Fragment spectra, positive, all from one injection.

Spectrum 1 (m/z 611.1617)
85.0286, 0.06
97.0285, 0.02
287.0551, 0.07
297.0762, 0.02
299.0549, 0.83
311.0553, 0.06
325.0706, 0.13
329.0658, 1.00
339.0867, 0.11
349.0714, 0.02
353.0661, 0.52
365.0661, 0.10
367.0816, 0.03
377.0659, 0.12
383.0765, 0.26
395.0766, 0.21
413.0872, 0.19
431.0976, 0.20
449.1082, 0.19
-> Composition C27H31O16+; not identified further. Class: Flavonoids. (p = 1.00). tR 2.2 min.
Assigned peaks: m/z 85.0286 C4H5O2+; m/z 287.0551 C15H11O6+; m/z 299.0549 C16H11O6+; m/z 311.0553 C17H11O6+; m/z 325.0706 C18H13O6+; m/z 329.0658 C17H13O7+; m/z 339.0867 C19H15O6+; m/z 353.0661 C19H13O7+; m/z 383.0765 C20H15O8+; m/z 413.0872 C21H17O9+; m/z 431.0976 C21H19O10+; m/z 449.1082 C21H21O11+

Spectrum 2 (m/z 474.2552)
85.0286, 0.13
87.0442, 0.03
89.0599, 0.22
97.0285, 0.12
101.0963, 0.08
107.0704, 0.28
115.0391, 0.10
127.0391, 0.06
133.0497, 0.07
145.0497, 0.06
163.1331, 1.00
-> Ion C19H40NO12+, likely [M+NH4]+ of C19H36O12; structure open. Class: Organooxygen compounds. (p = 1.00). tR 2.2 min.
Assigned peaks: m/z 85.0286 C4H5O2+; m/z 89.0599 C4H9O2+; m/z 97.0285 C5H5O2+; m/z 101.0963 C6H13O+; m/z 107.0704 C4H11O3+; m/z 115.0391 C5H7O3+; m/z 127.0391 C6H7O3+; m/z 133.0497 C5H9O4+; m/z 145.0497 C6H9O4+; m/z 163.1331 C8H19O3+

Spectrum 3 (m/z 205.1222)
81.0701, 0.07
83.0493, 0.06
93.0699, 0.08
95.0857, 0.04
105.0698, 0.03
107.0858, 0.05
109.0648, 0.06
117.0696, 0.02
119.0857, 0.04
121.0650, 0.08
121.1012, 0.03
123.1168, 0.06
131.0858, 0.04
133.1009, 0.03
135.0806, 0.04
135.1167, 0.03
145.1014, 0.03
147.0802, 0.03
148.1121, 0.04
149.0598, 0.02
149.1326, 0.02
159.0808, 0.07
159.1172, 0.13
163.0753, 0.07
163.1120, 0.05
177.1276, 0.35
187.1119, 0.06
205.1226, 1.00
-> Composition C13H17O2+; not identified further. Possibly formed in the source. (p = 1.00). tR 2.2 min.
Assigned peaks: m/z 81.0701 C6H9+; m/z 83.0493 C5H7O+; m/z 93.0699 C7H9+; m/z 95.0857 C7H11+; m/z 105.0698 C8H9+; m/z 107.0858 C8H11+ loss of C5H6O2; m/z 109.0648 C7H9O+ loss of C6H8O; m/z 117.0696 C9H9+ loss of C4H8O2; m/z 119.0857 C9H11+ loss of C4H6O2; m/z 121.0650 C8H9O+ loss of C5H8O; m/z 121.1012 C9H13+ loss of C4H4O2; m/z 123.1168 C9H15+ loss of C4H2O2; m/z 131.0858 C10H11+ loss of C3H6O2; m/z 133.1009 C10H13+ loss of C3H4O2; m/z 135.0806 C9H11O+ loss of C4H6O; m/z 135.1167 C10H15+ loss of C3H2O2; m/z 145.1014 C11H13+ loss of C2H4O2; m/z 147.0802 C10H11O+ loss of C3H6O; m/z 149.0598 C9H9O2+ loss of C4H8; m/z 149.1326 C11H17+ loss of C2O2; m/z 159.0808 C11H11O+ loss of C2H6O; m/z 159.1172 C12H15+ loss of CH2O2; m/z 163.0753 C10H11O2+ loss of C3H6; m/z 163.1120 C11H15O+ loss of C2H2O; m/z 177.1276 C12H17O+ loss of CO; m/z 187.1119 C13H15O+ loss of H2O; m/z 205.1226 C13H17O2+ (precursor)

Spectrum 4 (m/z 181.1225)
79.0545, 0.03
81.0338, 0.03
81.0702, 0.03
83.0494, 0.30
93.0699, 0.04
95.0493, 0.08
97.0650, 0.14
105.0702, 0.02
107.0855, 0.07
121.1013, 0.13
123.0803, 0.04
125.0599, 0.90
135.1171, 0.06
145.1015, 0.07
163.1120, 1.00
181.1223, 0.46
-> Ion C11H17O2+, likely [M+H]+ of C11H16O2; structure open. (p = 0.96). tR 2.2 min.
Chance of each structure for C11H16O2 [M+H]+: 3-methyl-1-(7-oxabicyclo[2.2.1]heptan-2-yl)but-2-en-1-one, CC(C)=CC(=O)C1CC2CCC1O2 0.10; 2,2-dimethyl-5,6,7,8-tetrahydro-3H-chromen-4-one, CC1(C)CC(=O)C2=C(CCCC2)O1 0.06; CC(C)=CC(=O)CC1CCCC1=O (in silico) 0.03; not listed 0.81
Assigned peaks: m/z 83.0494 C5H7O+ loss of C6H10O; m/z 95.0493 C6H7O+ loss of C5H10O; m/z 97.0650 C6H9O+ loss of C5H8O; m/z 107.0855 C8H11+ loss of C3H6O2; m/z 121.1013 C9H13+ loss of C2H4O2; m/z 123.0803 C8H11O+ loss of C3H6O; m/z 125.0599 C7H9O2+ loss of C4H8; m/z 135.1171 C10H15+ loss of CH2O2; m/z 145.1015 C11H13+ loss of 2 H2O; m/z 163.1120 C11H15O+ loss of H2O; m/z 181.1223 C11H17O2+ (precursor)

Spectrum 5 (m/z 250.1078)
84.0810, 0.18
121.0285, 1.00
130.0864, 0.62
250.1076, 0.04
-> Ion C13H16NO4+, likely [M+H]+ of C13H15NO4; structure open. (p = 0.98). tR 2.2 min.
Chance of each structure for C13H15NO4 [M+H]+: 1-(4-hydroxybenzoyl)piperidine-2-carboxylic acid, O=C(O)C1CCCCN1C(=O)c1ccc(O)cc1 0.12; 1-(4-hydroxybenzoyl)-2-methylpyrrolidine-2-carboxylic acid, CC1(C(=O)O)CCCN1C(=O)c1ccc(O)cc1 0.05; not listed 0.83
Assigned peaks: m/z 84.0810 C5H10N+; m/z 121.0285 C7H5O2+; m/z 130.0864 C6H12NO2+; m/z 250.1076 C13H16NO4+ (precursor)

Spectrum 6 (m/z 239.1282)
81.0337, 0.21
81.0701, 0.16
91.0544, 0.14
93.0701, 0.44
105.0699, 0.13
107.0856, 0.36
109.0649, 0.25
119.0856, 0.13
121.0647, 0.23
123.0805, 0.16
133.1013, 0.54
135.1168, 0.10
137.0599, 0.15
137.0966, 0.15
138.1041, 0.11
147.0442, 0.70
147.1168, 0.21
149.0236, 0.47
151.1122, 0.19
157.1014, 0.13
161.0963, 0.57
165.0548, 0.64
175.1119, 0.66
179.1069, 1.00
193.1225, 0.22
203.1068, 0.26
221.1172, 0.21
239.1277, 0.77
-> Ion C13H19O4+, likely [M+H]+ of C13H18O4; structure open. (p = 0.76). tR 2.2 min.
Assigned peaks: m/z 81.0337 C5H5O+; m/z 81.0701 C6H9+; m/z 91.0544 C7H7+; m/z 93.0701 C7H9+; m/z 105.0699 C8H9+; m/z 107.0856 C8H11+; m/z 109.0649 C7H9O+; m/z 119.0856 C9H11+; m/z 121.0647 C8H9O+; m/z 123.0805 C8H11O+; m/z 133.1013 C10H13+; m/z 135.1168 C10H15+; m/z 137.0599 C8H9O2+; m/z 137.0966 C9H13O+; m/z 147.1168 C11H15+ loss of C2H4O4; m/z 151.1122 C10H15O+ loss of C3H4O3; m/z 157.1014 C12H13+ loss of CH6O4; m/z 161.0963 C11H13O+ loss of C2H6O3; m/z 165.0548 C9H9O3+ loss of C4H10O; m/z 175.1119 C12H15O+ loss of CH2O2 + H2O; m/z 179.1069 C11H15O2+ loss of C2H4O2; m/z 193.1225 C12H17O2+ loss of CH2O2; m/z 203.1068 C13H15O2+ loss of 2 H2O; m/z 221.1172 C13H17O3+ loss of H2O; m/z 239.1277 C13H19O4+ (precursor)

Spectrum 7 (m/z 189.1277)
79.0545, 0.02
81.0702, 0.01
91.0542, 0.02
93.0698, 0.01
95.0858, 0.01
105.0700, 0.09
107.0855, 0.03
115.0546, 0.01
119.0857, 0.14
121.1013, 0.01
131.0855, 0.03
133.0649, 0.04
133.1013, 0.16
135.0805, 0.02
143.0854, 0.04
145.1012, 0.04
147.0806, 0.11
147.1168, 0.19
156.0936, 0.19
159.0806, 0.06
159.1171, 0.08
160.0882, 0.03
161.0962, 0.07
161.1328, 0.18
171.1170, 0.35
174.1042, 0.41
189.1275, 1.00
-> Composition C13H17O+; not identified further. (p = 1.00). tR 2.3 min.
Assigned peaks: m/z 79.0545 C6H7+; m/z 91.0542 C7H7+ loss of C6H10O; m/z 105.0700 C8H9+ loss of C5H8O; m/z 107.0855 C8H11+ loss of C5H6O; m/z 119.0857 C9H11+ loss of C4H6O; m/z 131.0855 C10H11+ loss of C3H6O; m/z 133.0649 C9H9O+ loss of C4H8; m/z 133.1013 C10H13+ loss of C3H4O; m/z 135.0805 C9H11O+ loss of C4H6; m/z 143.0854 C11H11+ loss of C2H6O; m/z 145.1012 C11H13+ loss of C2H4O; m/z 147.0806 C10H11O+ loss of C3H6; m/z 147.1168 C11H15+ loss of C2H2O; m/z 156.0936 C12H12+•; m/z 159.0806 C11H11O+ loss of C2H6; m/z 159.1171 C12H15+ loss of CH2O; m/z 161.0962 C11H13O+ loss of C2H4; m/z 161.1328 C12H17+ loss of CO; m/z 171.1170 C13H15+ loss of H2O; m/z 174.1042 C12H14O+•; m/z 189.1275 C13H17O+ (precursor)

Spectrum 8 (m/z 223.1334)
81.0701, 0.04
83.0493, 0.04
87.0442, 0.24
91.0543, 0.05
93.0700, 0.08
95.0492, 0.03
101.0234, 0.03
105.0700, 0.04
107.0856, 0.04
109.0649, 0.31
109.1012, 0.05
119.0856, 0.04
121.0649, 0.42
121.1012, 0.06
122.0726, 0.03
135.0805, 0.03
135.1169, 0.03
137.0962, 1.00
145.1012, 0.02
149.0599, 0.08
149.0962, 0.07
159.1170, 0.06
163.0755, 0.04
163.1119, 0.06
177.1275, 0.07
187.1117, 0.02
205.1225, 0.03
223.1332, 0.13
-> Composition C13H19O3+; not identified further. (p = 1.00). tR 2.3 min.
Assigned peaks: m/z 81.0701 C6H9+; m/z 83.0493 C5H7O+; m/z 87.0442 C4H7O2+; m/z 91.0543 C7H7+; m/z 93.0700 C7H9+; m/z 107.0856 C8H11+; m/z 109.0649 C7H9O+; m/z 109.1012 C8H13+; m/z 119.0856 C9H11+; m/z 121.0649 C8H9O+; m/z 121.1012 C9H13+; m/z 137.0962 C9H13O+ loss of C4H6O2; m/z 149.0599 C9H9O2+ loss of C4H10O; m/z 149.0962 C10H13O+ loss of C3H6O2; m/z 159.1170 C12H15+ loss of CH2O2 + H2O; m/z 163.1119 C11H15O+ loss of C2H4O2; m/z 177.1275 C12H17O+ loss of CH2O2; m/z 223.1332 C13H19O3+ (precursor)

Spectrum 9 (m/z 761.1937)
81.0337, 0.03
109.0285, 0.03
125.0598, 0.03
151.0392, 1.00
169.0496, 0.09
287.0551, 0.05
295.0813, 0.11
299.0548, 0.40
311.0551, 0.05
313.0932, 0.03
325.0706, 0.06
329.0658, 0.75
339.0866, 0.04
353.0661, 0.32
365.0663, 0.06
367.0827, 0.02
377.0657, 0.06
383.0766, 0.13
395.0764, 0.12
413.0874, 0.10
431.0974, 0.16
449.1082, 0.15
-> Ion C35H37O19+, likely [M+H]+ of C35H36O19; structure open. Class: Flavonoids. (p = 1.00). tR 2.3 min.
Chance of each structure for C35H36O19 [M+H]+: COc1cc(C(=O)OCC2OC(OC3C(c4c(O)cc5oc(-c6ccc(O)c(O)c6)cc(=O)c5c4O)OC(CO)C(O)C3O)C(O)C(O)C2O)ccc1O (in silico) 0.16; COc1cc(C(=O)OCC2OC(Oc3cc4oc(-c5ccc(O)c(O)c5)cc(=O)c4c(O)c3C3OC(CO)C(O)C(O)C3O)C(O)C(O)C2O)ccc1O (in silico) 0.06; not listed 0.78
Assigned peaks: m/z 151.0392 C8H7O3+; m/z 169.0496 C8H9O4+; m/z 287.0551 C15H11O6+; m/z 295.0813 C14H15O7+; m/z 299.0548 C16H11O6+; m/z 311.0551 C17H11O6+; m/z 325.0706 C18H13O6+; m/z 329.0658 C17H13O7+; m/z 339.0866 C19H15O6+; m/z 353.0661 C19H13O7+; m/z 365.0663 C20H13O7+; m/z 377.0657 C21H13O7+; m/z 383.0766 C20H15O8+; m/z 395.0764 C21H15O8+; m/z 413.0874 C21H17O9+; m/z 431.0974 C21H19O10+; m/z 449.1082 C21H21O11+

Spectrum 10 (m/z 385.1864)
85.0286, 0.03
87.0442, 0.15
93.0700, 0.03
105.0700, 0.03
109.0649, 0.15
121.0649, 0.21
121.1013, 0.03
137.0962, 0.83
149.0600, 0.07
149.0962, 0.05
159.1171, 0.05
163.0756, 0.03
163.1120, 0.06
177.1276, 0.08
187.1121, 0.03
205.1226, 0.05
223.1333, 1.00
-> Ion C19H29O8+, likely [M+H]+ of C19H28O8; structure open. (p = 0.98). tR 2.3 min.
Chance of each structure for C19H28O8 [M+H]+: CC1=CC(=O)CC(C)(C)C1C=CC(=O)COC1OC(CO)C(O)C(O)C1O (in silico) 0.10; Excoecarioside B, CC1C=CC2(O1)C(COC1OC(CO)C(O)C(O)C1O)=CC(=O)CC2(C)C 0.07; not listed 0.83
Assigned peaks: m/z 87.0442 C4H7O2+; m/z 109.0649 C7H9O+; m/z 121.0649 C8H9O+; m/z 137.0962 C9H13O+; m/z 149.0600 C9H9O2+; m/z 149.0962 C10H13O+; m/z 159.1171 C12H15+; m/z 163.1120 C11H15O+; m/z 177.1276 C12H17O+; m/z 205.1226 C13H17O2+; m/z 223.1333 C13H19O3+

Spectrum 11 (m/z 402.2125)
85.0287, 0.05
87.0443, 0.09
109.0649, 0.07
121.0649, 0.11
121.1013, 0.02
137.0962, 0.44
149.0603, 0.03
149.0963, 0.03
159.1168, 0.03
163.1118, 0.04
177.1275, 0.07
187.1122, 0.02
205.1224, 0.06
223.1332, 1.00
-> Tentative composition C19H32NO8+. Another ion of the same compound would help confirm this. (p = 0.87). tR 2.3 min.
Assigned peaks: m/z 85.0287 C4H5O2+; m/z 87.0443 C4H7O2+; m/z 109.0649 C7H9O+; m/z 121.0649 C8H9O+; m/z 137.0962 C9H13O+; m/z 163.1118 C11H15O+; m/z 177.1275 C12H17O+; m/z 205.1224 C13H17O2+; m/z 223.1332 C13H19O3+

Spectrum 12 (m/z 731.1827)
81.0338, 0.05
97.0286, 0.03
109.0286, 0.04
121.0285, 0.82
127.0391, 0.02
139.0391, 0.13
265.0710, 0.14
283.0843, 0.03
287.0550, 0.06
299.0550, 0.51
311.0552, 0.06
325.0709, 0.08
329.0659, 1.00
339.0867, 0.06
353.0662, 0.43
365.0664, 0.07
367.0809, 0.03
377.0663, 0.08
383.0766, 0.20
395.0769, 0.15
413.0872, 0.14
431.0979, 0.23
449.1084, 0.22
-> Ion C34H35O18+, likely [M+H]+ of C34H34O18; structure open. Class: Flavonoids. (p = 1.00). tR 2.3 min.
Assigned peaks: m/z 81.0338 C5H5O+; m/z 109.0286 C6H5O2+; m/z 121.0285 C7H5O2+; m/z 139.0391 C7H7O3+; m/z 265.0710 C13H13O6+; m/z 287.0550 C15H11O6+; m/z 299.0550 C16H11O6+; m/z 311.0552 C17H11O6+; m/z 325.0709 C18H13O6+; m/z 329.0659 C17H13O7+; m/z 339.0867 C19H15O6+; m/z 353.0662 C19H13O7+; m/z 365.0664 C20H13O7+; m/z 377.0663 C21H13O7+; m/z 383.0766 C20H15O8+; m/z 395.0769 C21H15O8+; m/z 413.0872 C21H17O9+; m/z 431.0979 C21H19O10+; m/z 449.1084 C21H21O11+

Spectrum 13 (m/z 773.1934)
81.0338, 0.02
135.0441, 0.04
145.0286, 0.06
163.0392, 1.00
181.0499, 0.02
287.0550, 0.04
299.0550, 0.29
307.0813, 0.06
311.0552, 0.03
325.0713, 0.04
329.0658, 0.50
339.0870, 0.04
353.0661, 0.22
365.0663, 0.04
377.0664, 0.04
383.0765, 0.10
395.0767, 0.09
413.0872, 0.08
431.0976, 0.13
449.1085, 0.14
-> Ion C36H37O19+, likely [M+H]+ of C36H36O19; structure open. Class: Flavonoids. (p = 1.00). tR 2.3 min.
Chance of each structure for C36H36O19 [M+H]+: O=C(C=Cc1ccc(O)c(O)c1)OCC1OC(OC2C(c3c(O)cc4oc(-c5ccc(O)c(O)c5)cc(=O)c4c3O)OC(CO)C(O)C2O)C(O)C(O)C1O (in silico) 0.14; O=C(C=Cc1ccc(O)c(O)c1)OCC1OC(Oc2cc3oc(-c4ccc(O)c(O)c4)cc(=O)c3c(O)c2C2OC(CO)C(O)C(O)C2O)C(O)C(O)C1O (in silico) 0.06; not listed 0.80
Assigned peaks: m/z 145.0286 C9H5O2+; m/z 163.0392 C9H7O3+; m/z 299.0550 C16H11O6+; m/z 307.0813 C15H15O7+; m/z 329.0658 C17H13O7+; m/z 339.0870 C19H15O6+; m/z 353.0661 C19H13O7+; m/z 383.0765 C20H15O8+; m/z 395.0767 C21H15O8+; m/z 413.0872 C21H17O9+; m/z 431.0976 C21H19O10+; m/z 449.1085 C21H21O11+

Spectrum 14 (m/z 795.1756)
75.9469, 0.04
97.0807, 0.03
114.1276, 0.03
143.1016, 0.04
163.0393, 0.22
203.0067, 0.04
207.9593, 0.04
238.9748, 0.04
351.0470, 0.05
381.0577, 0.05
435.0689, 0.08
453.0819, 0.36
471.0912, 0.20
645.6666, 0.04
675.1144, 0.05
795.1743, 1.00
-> Ion C36H36NaO19+, likely [M+Na]+ of C36H36O19; structure open. Class: Flavonoids. (p = 0.94). tR 2.3 min.
Chance of each structure for C36H36O19 [M+Na]+: O=C(C=Cc1ccc(O)c(O)c1)OCC1OC(OC2C(c3c(O)cc4oc(-c5ccc(O)c(O)c5)cc(=O)c4c3O)OC(CO)C(O)C2O)C(O)C(O)C1O (in silico) 0.18; O=C(C=Cc1ccc(O)c(O)c1)OCC1OC(Oc2cc3oc(-c4ccc(O)c(O)c4)cc(=O)c3c(O)c2C2OC(CO)C(O)C(O)C2O)C(O)C(O)C1O (in silico) 0.03; not listed 0.79
Assigned peaks: m/z 163.0393 C9H7O3+; m/z 351.0470 C17H12NaO7+; m/z 381.0577 C18H14NaO8+; m/z 435.0689 C21H16NaO9+; m/z 453.0819 C23H17O10+; m/z 795.1743 C36H36NaO19+ (precursor)

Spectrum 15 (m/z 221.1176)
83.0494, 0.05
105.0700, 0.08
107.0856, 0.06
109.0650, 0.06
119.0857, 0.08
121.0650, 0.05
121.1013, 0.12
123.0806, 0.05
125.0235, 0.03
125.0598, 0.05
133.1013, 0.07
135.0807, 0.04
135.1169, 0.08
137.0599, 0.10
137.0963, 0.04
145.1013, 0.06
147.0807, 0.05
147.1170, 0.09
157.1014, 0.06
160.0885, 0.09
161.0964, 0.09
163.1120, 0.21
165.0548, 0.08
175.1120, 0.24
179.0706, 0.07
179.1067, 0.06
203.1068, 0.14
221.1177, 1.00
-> Ion C13H17O3+, likely [M+H]+ of C13H16O3; structure open. (p = 0.76). tR 2.4 min.
Assigned peaks: m/z 83.0494 C5H7O+; m/z 105.0700 C8H9+; m/z 107.0856 C8H11+; m/z 109.0650 C7H9O+; m/z 119.0857 C9H11+; m/z 121.0650 C8H9O+; m/z 121.1013 C9H13+; m/z 123.0806 C8H11O+ loss of C5H6O2; m/z 125.0235 C6H5O3+ loss of C7H12; m/z 125.0598 C7H9O2+ loss of C6H8O; m/z 133.1013 C10H13+ loss of C3H4O3; m/z 135.0807 C9H11O+ loss of C4H6O2; m/z 135.1169 C10H15+ loss of C3H2O3; m/z 137.0599 C8H9O2+ loss of C5H8O; m/z 137.0963 C9H13O+ loss of C4H4O2; m/z 145.1013 C11H13+ loss of C2H4O3; m/z 147.0807 C10H11O+ loss of C3H6O2; m/z 147.1170 C11H15+ loss of C2H2O3; m/z 157.1014 C12H13+ loss of CH2O2 + H2O; m/z 160.0885 C11H12O+•; m/z 161.0964 C11H13O+ loss of C2H4O2; m/z 163.1120 C11H15O+ loss of C2H2O2; m/z 165.0548 C9H9O3+ loss of C4H8; m/z 175.1120 C12H15O+ loss of CH2O2; m/z 179.0706 C10H11O3+ loss of C3H6; m/z 179.1067 C11H15O2+ loss of C2H2O; m/z 203.1068 C13H15O2+ loss of H2O; m/z 221.1177 C13H17O3+ (precursor)

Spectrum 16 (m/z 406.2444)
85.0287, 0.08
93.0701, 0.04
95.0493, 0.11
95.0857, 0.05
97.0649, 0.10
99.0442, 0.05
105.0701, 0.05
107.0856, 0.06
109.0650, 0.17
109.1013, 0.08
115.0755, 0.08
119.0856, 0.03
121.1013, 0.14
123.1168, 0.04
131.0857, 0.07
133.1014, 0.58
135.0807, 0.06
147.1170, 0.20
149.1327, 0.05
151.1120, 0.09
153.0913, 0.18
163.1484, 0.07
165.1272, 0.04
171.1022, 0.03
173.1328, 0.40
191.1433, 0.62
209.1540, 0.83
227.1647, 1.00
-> Ion C19H36NO8+, likely [M+NH4]+ of C19H32O8; structure open. (p = 0.95). tR 2.4 min.
Assigned peaks: m/z 85.0287 C4H5O2+; m/z 95.0493 C6H7O+; m/z 95.0857 C7H11+; m/z 97.0649 C6H9O+; m/z 99.0442 C5H7O2+; m/z 105.0701 C8H9+; m/z 107.0856 C8H11+; m/z 109.0650 C7H9O+; m/z 109.1013 C8H13+; m/z 115.0755 C6H11O2+; m/z 121.1013 C9H13+; m/z 123.1168 C9H15+; m/z 131.0857 C10H11+; m/z 133.1014 C10H13+; m/z 135.0807 C9H11O+; m/z 147.1170 C11H15+; m/z 149.1327 C11H17+; m/z 151.1120 C10H15O+; m/z 153.0913 C9H13O2+; m/z 163.1484 C12H19+; m/z 173.1328 C13H17+; m/z 191.1433 C13H19O+; m/z 209.1540 C13H21O2+; m/z 227.1647 C13H23O3+

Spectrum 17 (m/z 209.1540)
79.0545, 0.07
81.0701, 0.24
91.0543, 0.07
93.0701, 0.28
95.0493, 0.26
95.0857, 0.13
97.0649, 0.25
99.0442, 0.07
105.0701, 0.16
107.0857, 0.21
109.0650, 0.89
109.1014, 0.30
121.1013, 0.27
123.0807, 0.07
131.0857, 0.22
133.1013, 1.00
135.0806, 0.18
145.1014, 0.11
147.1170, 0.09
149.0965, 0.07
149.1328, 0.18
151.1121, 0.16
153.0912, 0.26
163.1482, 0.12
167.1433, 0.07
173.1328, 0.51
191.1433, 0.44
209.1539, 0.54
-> Composition C13H21O2+; not identified further. (p = 1.00) Possibly an in-source product of scan 16. tR 2.4 min.
Assigned peaks: m/z 79.0545 C6H7+; m/z 81.0701 C6H9+; m/z 91.0543 C7H7+; m/z 93.0701 C7H9+; m/z 95.0493 C6H7O+; m/z 95.0857 C7H11+; m/z 97.0649 C6H9O+; m/z 99.0442 C5H7O2+; m/z 105.0701 C8H9+; m/z 107.0857 C8H11+; m/z 109.0650 C7H9O+; m/z 109.1014 C8H13+; m/z 121.1013 C9H13+ loss of C4H8O2; m/z 123.0807 C8H11O+ loss of C5H10O; m/z 131.0857 C10H11+ loss of C3H10O2; m/z 133.1013 C10H13+ loss of C3H8O2; m/z 135.0806 C9H11O+ loss of C4H10O; m/z 145.1014 C11H13+ loss of C2H8O2; m/z 147.1170 C11H15+ loss of C2H6O2; m/z 149.0965 C10H13O+ loss of C3H8O; m/z 149.1328 C11H17+ loss of C2H4O2; m/z 151.1121 C10H15O+ loss of C3H6O; m/z 153.0912 C9H13O2+ loss of C4H8; m/z 163.1482 C12H19+ loss of CH2O2; m/z 167.1433 C11H19O+ loss of C2H2O; m/z 173.1328 C13H17+ loss of 2 H2O; m/z 191.1433 C13H19O+ loss of H2O; m/z 209.1539 C13H21O2+ (precursor)

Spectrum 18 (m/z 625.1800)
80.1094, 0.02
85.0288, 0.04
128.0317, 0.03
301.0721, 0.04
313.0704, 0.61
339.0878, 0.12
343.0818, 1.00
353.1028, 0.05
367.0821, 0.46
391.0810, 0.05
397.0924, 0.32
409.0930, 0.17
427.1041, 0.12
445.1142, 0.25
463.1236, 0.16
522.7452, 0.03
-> Composition C28H33O16+; not identified further. Class: Flavonoids. (p = 1.00). tR 2.4 min.
Assigned peaks: m/z 313.0704 C17H13O6+; m/z 339.0878 C19H15O6+; m/z 343.0818 C18H15O7+; m/z 353.1028 C20H17O6+; m/z 367.0821 C20H15O7+; m/z 397.0924 C21H17O8+; m/z 427.1041 C22H19O9+; m/z 445.1142 C22H21O10+; m/z 463.1236 C22H23O11+

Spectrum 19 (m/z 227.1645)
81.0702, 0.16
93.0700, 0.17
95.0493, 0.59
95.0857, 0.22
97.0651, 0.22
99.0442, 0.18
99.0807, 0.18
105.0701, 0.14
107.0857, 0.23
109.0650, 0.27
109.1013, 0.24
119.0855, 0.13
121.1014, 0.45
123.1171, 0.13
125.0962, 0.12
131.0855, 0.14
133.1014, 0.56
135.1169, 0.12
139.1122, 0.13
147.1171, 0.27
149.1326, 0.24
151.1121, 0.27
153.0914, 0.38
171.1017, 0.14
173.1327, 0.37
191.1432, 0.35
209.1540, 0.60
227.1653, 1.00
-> Composition C13H23O3+; not identified further. (p = 1.00) May be an in-source fragment of scan 16. tR 2.4 min.
Assigned peaks: m/z 81.0702 C6H9+; m/z 93.0700 C7H9+; m/z 95.0493 C6H7O+; m/z 95.0857 C7H11+; m/z 97.0651 C6H9O+; m/z 99.0442 C5H7O2+; m/z 99.0807 C6H11O+; m/z 105.0701 C8H9+; m/z 107.0857 C8H11+; m/z 109.0650 C7H9O+; m/z 109.1013 C8H13+; m/z 119.0855 C9H11+; m/z 121.1014 C9H13+; m/z 123.1171 C9H15+; m/z 125.0962 C8H13O+; m/z 131.0855 C10H11+ loss of C3H12O3; m/z 133.1014 C10H13+ loss of C3H10O3; m/z 135.1169 C10H15+ loss of C3H8O3; m/z 139.1122 C9H15O+ loss of C4H8O2; m/z 147.1171 C11H15+ loss of C2H8O3; m/z 149.1326 C11H17+ loss of C2H6O3; m/z 151.1121 C10H15O+ loss of C3H8O2; m/z 153.0914 C9H13O2+ loss of C4H10O; m/z 171.1017 C9H15O3+ loss of C4H8; m/z 173.1327 C13H17+ loss of 3 H2O; m/z 191.1432 C13H19O+ loss of 2 H2O; m/z 209.1540 C13H21O2+ loss of H2O; m/z 227.1653 C13H23O3+ (precursor)

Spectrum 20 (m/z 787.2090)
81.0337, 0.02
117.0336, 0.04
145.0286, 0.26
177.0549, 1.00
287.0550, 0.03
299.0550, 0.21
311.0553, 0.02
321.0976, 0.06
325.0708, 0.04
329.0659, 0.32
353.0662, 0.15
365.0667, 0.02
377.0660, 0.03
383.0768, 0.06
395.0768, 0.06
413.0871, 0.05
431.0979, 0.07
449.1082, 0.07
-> COc1cc(C=CC(=O)OCC2OC(OC3C(c4c(O)cc5oc(-c6ccc(O)c(O)c6)cc(=O)c5c4O)OC(CO)C(O)C3O)C(O)C(O)C2O)ccc1O or a close isomer (C37H38O19, [M+H]+). Class: Flavonoids. (p = 0.99). tR 2.4 min.
Chance of each structure for C37H38O19 [M+H]+: COc1cc(C=CC(=O)OCC2OC(OC3C(c4c(O)cc5oc(-c6ccc(O)c(O)c6)cc(=O)c5c4O)OC(CO)C(O)C3O)C(O)C(O)C2O)ccc1O 0.19; 7-O-(6-feruoylglucosyl)isoorientin, COc1cc(C=CC(=O)OCC2OC(Oc3cc4oc(-c5ccc(O)c(O)c5)cc(=O)c4c(O)c3C3OC(CO)C(O)C(O)C3O)C(O)C(O)C2O)ccc1O 0.08; not listed 0.73
Assigned peaks: m/z 145.0286 C9H5O2+; m/z 177.0549 C10H9O3+; m/z 299.0550 C16H11O6+; m/z 321.0976 C16H17O7+; m/z 329.0659 C17H13O7+; m/z 353.0662 C19H13O7+; m/z 383.0768 C20H15O8+; m/z 395.0768 C21H15O8+; m/z 413.0871 C21H17O9+; m/z 431.0979 C21H19O10+; m/z 449.1082 C21H21O11+

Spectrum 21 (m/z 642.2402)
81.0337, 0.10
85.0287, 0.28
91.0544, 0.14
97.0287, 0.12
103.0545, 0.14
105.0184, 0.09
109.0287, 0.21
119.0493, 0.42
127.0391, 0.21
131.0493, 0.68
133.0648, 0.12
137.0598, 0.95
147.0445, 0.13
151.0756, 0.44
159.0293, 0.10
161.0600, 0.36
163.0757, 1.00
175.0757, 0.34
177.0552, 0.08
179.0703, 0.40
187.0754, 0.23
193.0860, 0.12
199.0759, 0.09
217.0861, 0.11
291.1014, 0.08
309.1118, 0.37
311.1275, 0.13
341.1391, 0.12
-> Ion C29H40NO15+, likely [M+NH4]+ of C29H36O15; structure open. (p = 0.99). tR 2.4 min.
Chance of each structure for C29H36O15 [M+NH4]+: COc1cc(C=CCO)ccc1OC(CO)C(O)c1ccc(OC2OC(COC(=O)CC(=O)O)C(O)C(O)C2O)c(OC)c1 (in silico) 0.06; COc1cc(C(OC2OC(COC(=O)CC(=O)O)C(O)C(O)C2O)C(CO)Oc2ccc(C=CCO)cc2OC)ccc1O (in silico) 0.04; not listed 0.90
Assigned peaks: m/z 81.0337 C5H5O+; m/z 85.0287 C4H5O2+; m/z 91.0544 C7H7+; m/z 97.0287 C5H5O2+; m/z 103.0545 C8H7+; m/z 105.0184 C3H5O4+; m/z 109.0287 C6H5O2+; m/z 119.0493 C8H7O+; m/z 127.0391 C6H7O3+; m/z 131.0493 C9H7O+; m/z 133.0648 C9H9O+; m/z 137.0598 C8H9O2+; m/z 147.0445 C9H7O2+; m/z 151.0756 C9H11O2+; m/z 159.0293 C6H7O5+; m/z 161.0600 C10H9O2+; m/z 163.0757 C10H11O2+; m/z 175.0757 C11H11O2+; m/z 177.0552 C10H9O3+; m/z 179.0703 C10H11O3+; m/z 187.0754 C12H11O2+; m/z 193.0860 C11H13O3+; m/z 199.0759 C13H11O2+; m/z 217.0861 C13H13O3+; m/z 291.1014 C19H15O3+; m/z 309.1118 C19H17O4+; m/z 311.1275 C19H19O4+; m/z 341.1391 C20H21O5+

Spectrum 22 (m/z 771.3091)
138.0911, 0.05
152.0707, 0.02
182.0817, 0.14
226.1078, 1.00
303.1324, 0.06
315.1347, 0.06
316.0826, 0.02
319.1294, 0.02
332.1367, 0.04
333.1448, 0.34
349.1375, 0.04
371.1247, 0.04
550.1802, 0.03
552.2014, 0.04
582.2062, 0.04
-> Unassigned. tR 2.5 min.

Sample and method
Sample origin: Cucumis melo
Mass spectrometer: Q Exactive
Sample metadata: treatment: Pseudomonas 3610; material: leaf 6
Project: bacterized plants
Keywords: Bacterized plants
